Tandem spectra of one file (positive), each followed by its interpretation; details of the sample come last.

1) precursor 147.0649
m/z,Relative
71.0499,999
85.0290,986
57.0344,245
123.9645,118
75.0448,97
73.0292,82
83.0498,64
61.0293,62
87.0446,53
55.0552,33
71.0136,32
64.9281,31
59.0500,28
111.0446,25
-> Ion formula C6H11O4+; adduct and structure open. Estimated probability 0.99. Eluted at 2.2 min.
Assigned peaks: 87.0446 C4H7O2+ (C2H4O2 lost) | 85.0290 C4H5O2+ (C2H6O2 lost) | 83.0498 C5H7O+ (CH2O2 + H2O lost) | 75.0448 C3H7O2+ (C3H4O2 lost) | 73.0292 C3H5O2+ (C3H6O2 lost) | 71.0499 C4H7O+ (C2H4O3 lost) | 61.0293 C2H5O2+ (C4H6O2 lost) | 57.0344 C3H5O+ (C3H6O3 lost)

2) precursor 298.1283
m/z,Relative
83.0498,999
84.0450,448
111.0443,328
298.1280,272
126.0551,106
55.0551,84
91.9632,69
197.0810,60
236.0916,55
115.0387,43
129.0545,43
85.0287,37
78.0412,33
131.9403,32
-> Ion formula probably C14H20NO6+. Estimated probability 0.53. Eluted at 2.2 min.
Assigned peaks: 298.1280 C14H20NO6+ (precursor) | 236.0916 C12H14NO4+ (C2H6O2 lost) | 197.0810 C10H13O4+ | 129.0545 C6H9O3+ | 126.0551 C6H8NO2+ | 115.0387 C5H7O3+ | 111.0443 C6H7O2+ | 84.0450 C4H6NO+ | 83.0498 C5H7O+ | 55.0551 C4H7+

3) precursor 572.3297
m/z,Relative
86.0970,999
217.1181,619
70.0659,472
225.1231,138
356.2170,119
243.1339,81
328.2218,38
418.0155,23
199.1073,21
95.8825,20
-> Likely formula C26H45N5O9 ([M+H]+, ion C26H46N5O9+). Likely class: Polypeptides. Estimated probability 0.90. Eluted at 1.8 min.
Assigned peaks: 356.2170 C17H30N3O5+ | 243.1339 C11H19N2O4+ | 225.1231 C11H17N2O3+ | 217.1181 C9H17N2O4+ | 86.0970 C5H12N+ | 70.0659 C4H8N+

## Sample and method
Source: Solanum tuberosum
Acquired on: Orbitrap
Sample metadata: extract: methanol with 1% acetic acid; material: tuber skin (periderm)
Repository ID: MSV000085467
